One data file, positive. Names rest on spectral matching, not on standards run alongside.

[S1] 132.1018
strong (>30%): 58.065 [C3H8N+ (loss of C3H6O2)] 59.072 73.028 [C3H5O2+ (loss of C3H9N)] 132.102 [C6H14NO2+ (precursor)]
medium (5-30%): 60.081 [C3H10N+ (loss of C3H4O2)] 74.034 77.036 91.058 107.048
weak (<5%): 55.017 [C3H3O+ (loss of C3H11NO)] 79.054 88.915
Assignment: C6H14NO2+; most likely C6H13NO2 as [M+H]+. No structure assigned. Estimated probability 0.90. It comes off at 0.1 min.
Chance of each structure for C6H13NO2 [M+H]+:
Beta-alanine betaine, C[N+](C)(C)CCC(=O)[O-] (0.56)
not listed (0.44)

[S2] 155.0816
strong (>30%): 58.028 [C2H4NO+ (loss of C5H7NO)] 70.065 [C4H8N+ (loss of C3H3NO2)]
medium (5-30%): 53.001 [C3HO+ (loss of C4H10N2O)] 53.037 [C4H5+ (loss of C3H6N2O2)] 54.043 55.053 [C4H7+ (loss of C3H4N2O2)] 56.013 [C2H2NO+ (loss of C5H9NO)] 68.049 [C4H6N+ (loss of C3H5NO2)] 79.052 80.048 [C5H6N+ (loss of C2H5NO2)] 83.074 85.038 [C3H5N2O+ (loss of C4H6O)] 109.077 [C6H9N2+ (loss of CH2O2)]
weak (<5%): 103.062
Assignment: C7H11N2O2+; most likely C7H10N2O2 as [M+H]+. No structure assigned. Likely class: Carboxylic acids and derivatives. Estimated probability 0.95. It comes off at 0.5 min.
Chance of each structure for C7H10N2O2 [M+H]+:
Cyclo-prolylglycine, O=C1NCC(=O)N2CCCC12 (0.36)
3-prop-2-enylpiperazine-2,5-dione, C=CCC1NC(=O)CNC1=O (0.15)
3-propan-2-ylidenepiperazine-2,5-dione, CC(C)=C1NC(=O)CNC1=O (0.06)
6,7,8,8a-tetrahydro-4H-pyrrolo[1,2-a]pyrazine-1,3-dione, O=C1CN2CCCC2C(=O)N1 (0.03)
not listed (0.40)

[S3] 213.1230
strong (>30%): 68.048 [C4H6N+ (loss of C6H11NO3)] 86.058 [C4H8NO+ (loss of C6H9NO2)]
medium (5-30%): 55.055 [C4H7+ (loss of C6H10N2O3)] 56.062 58.064 [C3H8N+ (loss of C7H9NO3)] 72.082 [C4H10N+ (loss of C6H7NO3)] 82.064 [C5H8N+ (loss of C5H9NO3)] 95.083 98.046 115.036 122.094 [C8H12N+ (loss of C2H5NO3)] 159.063 169.061 [C7H9N2O3+ (loss of C3H8)] 170.069
Assignment: C10H17N2O3+; most likely C10H16N2O3 as [M+H]+. No structure assigned. Likely class: Carboxylic acids and derivatives. Estimated probability 0.91. It comes off at 0.7 min.
Chance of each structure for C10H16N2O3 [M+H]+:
CC(C)C1NC(=O)C2CC(O)CN2C1=O (0.49)
CC(C)C1NC(=O)C2C(O)CCN2C1=O (0.10)
not listed (0.41)

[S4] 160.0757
strong (>30%): 130.063 [C9H8N+ (loss of CH2O)]
medium (5-30%): 53.039 [C4H5+ (loss of C6H5NO)] 55.052 77.036 102.045 103.054 [C8H7+ (loss of C2H3NO)] 105.048 115.053 [C9H7+ (loss of CH3NO)] 116.056 117.056 118.060 128.050 [C9H6N+ (loss of CH4O)] 141.064 143.071
Assignment: C10H10NO+; most likely C10H9NO as [M+H]+. No structure assigned. Estimated probability 0.94. It comes off at 0.5 min.

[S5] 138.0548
strong (>30%): 92.050 [C6H6N+ (loss of CH2O2)] 94.064 [C6H8N+ (loss of CO2)] 138.054 [C7H8NO2+ (precursor)]
medium (5-30%): 53.001 [C3HO+ (loss of C4H7NO)] 53.037 [C4H5+ (loss of C3H3NO2)] 55.934 66.034 [C4H4N+ (loss of C3H4O2)] 67.052 78.033 [C5H4N+ (loss of C2H4O2)] 81.055 81.938 93.051 96.078
weak (<5%): 70.063
Assignment: The ion is C7H8NO2+. Likely class: Pyridines and derivatives. Estimated probability 1.00. It comes off at 0.1 min.

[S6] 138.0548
strong (>30%): 52.030 53.038 [C4H5+ (loss of C3H3NO2)] 55.933 56.966 65.039 [C5H5+ (loss of C2H3NO2)] 66.042 77.039 [C6H5+ (loss of CH3NO2)] 78.038 79.041 92.049 [C6H6N+ (loss of CH2O2)] 93.055
medium (5-30%): 54.035 [C3H4N+ (loss of C4H4O2)] 58.051 94.063
Assignment: The ion is C7H8NO2+. Likely class: Pyridines and derivatives. Estimated probability 1.00. It comes off at 0.2 min.

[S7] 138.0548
strong (>30%): 52.031 53.037 [C4H5+ (loss of C3H3NO2)] 55.934 62.983 65.038 [C5H5+ (loss of C2H3NO2)] 68.048 [C4H6N+ (loss of C3H2O2)] 78.032 [C5H4N+ (loss of C2H4O2)] 79.042 81.936 92.049 [C6H6N+ (loss of CH2O2)] 94.064 [C6H8N+ (loss of CO2)]
medium (5-30%): 51.022 [C4H3+ (loss of C3H5NO2)] 66.045 93.018
Assignment: Tentative: Trigonelline (C7H7NO2, [M+H]+), C[n+]1cccc(C(=O)[O-])c1, or a close isomer. (Pyridines and derivatives). It comes off at 0.2 min.

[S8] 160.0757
strong (>30%): 115.053 [C9H7+ (loss of CH3NO)] 117.060 130.063 [C9H8N+ (loss of CH2O)]
medium (5-30%): 65.039 [C5H5+ (loss of C5H5NO)] 77.039 [C6H5+ (loss of C4H5NO)] 78.042 91.047 102.044 103.053 [C8H7+ (loss of C2H3NO)] 105.067 128.052 131.069 143.075 144.076
Assignment: C10H10NO+; most likely C10H9NO as [M+H]+. No structure assigned. Estimated probability 0.97. It comes off at 0.5 min.

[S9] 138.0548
strong (>30%): 81.936 92.049 [C6H6N+ (loss of CH2O2)] 94.064 [C6H8N+ (loss of CO2)] 138.055 [C7H8NO2+ (precursor)]
medium (5-30%): 52.999 53.036 55.935 67.054 [C5H7+ (loss of C2HNO2)] 78.031 81.054 95.070 96.080 96.932 112.084
Assignment: The ion is C7H8NO2+. Likely class: Pyridines and derivatives. Estimated probability 1.00. It comes off at 0.2 min.

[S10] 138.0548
strong (>30%): 51.023 [C4H3+ (loss of C3H5NO2)] 53.040 [C4H5+ (loss of C3H3NO2)] 65.039 [C5H5+ (loss of C2H3NO2)] 66.035 [C4H4N+ (loss of C3H4O2)] 66.044 78.034 [C5H4N+ (loss of C2H4O2)] 93.058 94.064 [C6H8N+ (loss of CO2)]
medium (5-30%): 55.933 67.040 67.053 [C5H7+ (loss of C2HNO2)] 79.040 80.048 [C5H6N+ (loss of C2H2O2)] 92.049 [C6H6N+ (loss of CH2O2)]
Assignment: The ion is C7H8NO2+. Likely class: Pyridines and derivatives. Estimated probability 1.00. It comes off at 0.3 min.

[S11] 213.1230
strong (>30%): 55.054 [C4H7+ (loss of C6H10N2O3)] 68.049 [C4H6N+ (loss of C6H11NO3)] 72.080 [C4H10N+ (loss of C6H7NO3)] 86.059 [C4H8NO+ (loss of C6H9NO2)] 170.069
medium (5-30%): 57.021 57.069 [C4H9+ (loss of C6H8N2O3)] 58.065 [C3H8N+ (loss of C7H9NO3)] 69.056 80.047 89.938 95.047 113.036 [C4H5N2O2+ (loss of C6H12O)] 123.052
Assignment: C10H17N2O3+; most likely C10H16N2O3 as [M+H]+. No structure assigned. Likely class: Carboxylic acids and derivatives. Estimated probability 0.94. It comes off at 0.6 min.
Chance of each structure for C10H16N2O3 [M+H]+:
CC(C)C1NC(=O)C2CC(O)CN2C1=O (0.49)
CC(C)C1NC(=O)C2C(O)CCN2C1=O (0.10)
not listed (0.41)

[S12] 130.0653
strong (>30%): 51.024 [C4H3+ (loss of C5H5N)] 77.039 [C6H5+ (loss of C3H3N)]
medium (5-30%): 58.065 63.021 [C5H3+ (loss of C4H5N)] 78.041 89.038 [C7H5+ (loss of C2H3N)] 90.046 102.047 103.054 [C8H7+ (loss of HCN)] 117.059
weak (<5%): 75.025 79.051 116.050 128.047
Assignment: The ion is C9H8N+. Estimated probability 1.00. It comes off at 0.5 min.

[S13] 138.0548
strong (>30%): 92.049 [C6H6N+ (loss of CH2O2)] 94.065 [C6H8N+ (loss of CO2)] 138.054 [C7H8NO2+ (precursor)]
medium (5-30%): 55.935 65.040 67.055 [C5H7+ (loss of C2HNO2)] 78.034 [C5H4N+ (loss of C2H4O2)] 81.937 93.056 96.079 122.940
weak (<5%): 55.020 77.036 82.939
Assignment: The ion is C7H8NO2+. Likely class: Pyridines and derivatives. Estimated probability 1.00. It comes off at 0.2 min.

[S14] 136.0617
strong (>30%): 65.013 [C3HN2+ (loss of C2H5N3)] 67.029 [C3H3N2+ (loss of C2H3N3)] 92.023 [C4H2N3+ (loss of CH4N2)]
medium (5-30%): 53.038 55.029 [C2H3N2+ (loss of C3H3N3)] 55.933 60.975 66.044 67.051 78.032 81.057 92.048 94.040 [C4H4N3+ (loss of CH2N2)] 119.033 [C5H3N4+ (loss of NH3)]
Assignment: C5H5N5, [M+H]+: Adenine or an isomer (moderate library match). c1(N)nc[nH]c2ncnc1-2. Class: Organoheterocyclic compounds / Imidazopyrimidines. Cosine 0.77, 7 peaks. It comes off at 0.8 min.

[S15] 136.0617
strong (>30%): 119.036 [C5H3N4+ (loss of NH3)] 136.062 [C5H6N5+ (precursor)]
medium (5-30%): 55.933 80.055 91.054 92.030 92.054 94.042 96.078
weak (<5%): 95.060 110.055 111.033 111.087 118.067
Assignment: The ion is C5H6N5+. Likely class: Imidazopyrimidines. Estimated probability 0.98. It comes off at 0.4 min.

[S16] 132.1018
strong (>30%): 58.065 [C3H8N+ (loss of C3H6O2)] 59.073 60.080 [C3H10N+ (loss of C3H4O2)] 132.102 [C6H14NO2+ (precursor)]
medium (5-30%): 73.027 [C3H5O2+ (loss of C3H9N)] 107.048 119.991
weak (<5%): 61.054 77.039
Assignment: C6H14NO2+; most likely C6H13NO2 as [M+H]+. No structure assigned. Estimated probability 0.90. It comes off at 0.3 min.
Chance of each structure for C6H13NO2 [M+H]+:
Beta-alanine betaine, C[N+](C)(C)CCC(=O)[O-] (0.56)
not listed (0.44)

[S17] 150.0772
strong (>30%): 55.029 [C2H3N2+ (loss of C4H5N3)] 69.046 [C3H5N2+ (loss of C3H3N3)] 108.041
medium (5-30%): 54.021 55.054 56.032 65.012 [C3HN2+ (loss of C3H7N3)] 66.021 67.029 [C3H3N2+ (loss of C3H5N3)] 79.028 [C4H3N2+ (loss of C2H5N3)] 81.031 82.038 [C3H4N3+ (loss of C3H4N2)] 94.037 106.038 [C5H4N3+ (loss of CH4N2)]
Assignment: The ion is C6H8N5+. Estimated probability 0.91. It comes off at 0.7 min.

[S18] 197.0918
strong (>30%): 68.049 [C4H6N+ (loss of C5H7NO3)] 86.060 [C4H8NO+ (loss of C5H5NO2)] 141.065 [C6H9N2O2+ (loss of C3H4O)]
medium (5-30%): 55.019 [C3H3O+ (loss of C6H10N2O2)] 56.049 [C3H6N+ (loss of C6H7NO3)] 57.052 58.066 [C3H8N+ (loss of C6H5NO3)] 69.051 79.053 [C6H7+ (loss of C3H6N2O3)] 84.045 [C4H6NO+ (loss of C5H7NO2)] 86.039 114.052 118.036
weak (<5%): 123.051
Assignment: C9H13N2O3+; most likely C9H12N2O3 as [M+H]+. No structure assigned. Estimated probability 0.88. It comes off at 0.6 min.
Chance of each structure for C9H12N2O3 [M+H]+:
C=CCN1C(=O)N2CCCC2(O)C1=O (0.04)
C=CCN1C(=O)C2CC(O)CN2C1=O (in silico) (0.03)
C=CC1NC(=O)C2CC(O)CN2C1=O (in silico) (0.03)
O=C1C2CC(O)CN2C(=O)N1C1CC1 (in silico) (0.03)
not listed (0.87)

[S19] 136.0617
strong (>30%): 55.029 [C2H3N2+ (loss of C3H3N3)] 65.013 [C3HN2+ (loss of C2H5N3)] 92.025 [C4H2N3+ (loss of CH4N2)]
medium (5-30%): 65.040 65.883 67.028 [C3H3N2+ (loss of C2H3N3)] 79.040 81.935 93.023 94.037 95.057 96.077 109.049 [C4H5N4+ (loss of HCN)] 119.034 [C5H3N4+ (loss of NH3)]
Assignment: The ion is C5H6N5+. Estimated probability 0.99. It comes off at 0.4 min.

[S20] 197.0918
strong (>30%): 141.064 [C6H9N2O2+ (loss of C3H4O)] 197.090 [C9H13N2O3+ (precursor)]
medium (5-30%): 68.047 84.044 [C4H6NO+ (loss of C5H7NO2)] 86.059 [C4H8NO+ (loss of C5H5NO2)] 142.069 169.094
weak (<5%): 72.077 113.073 114.054 [C5H8NO2+ (loss of C4H5NO)] 123.053 [C6H7N2O+ (loss of C3H6O2)] 169.057 182.047 195.073
Assignment: The ion is C9H13N2O3+. Estimated probability 0.99. It comes off at 0.8 min.
Chance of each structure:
CC=C1NC(=O)C2CC(O)CN2C1=O as [M+H]+ (in silico) (0.11)
O=C1NC(CCO)C(=O)N2CC(O)CC12 as [M+H-H2O]+ (0.05)
not listed (0.84)

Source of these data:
Source: Antarctic bacteria
Instrument: Agilent QTOF
Sample: medium: M1; treatment: sodium nitroprusside (SNP)
Dataset: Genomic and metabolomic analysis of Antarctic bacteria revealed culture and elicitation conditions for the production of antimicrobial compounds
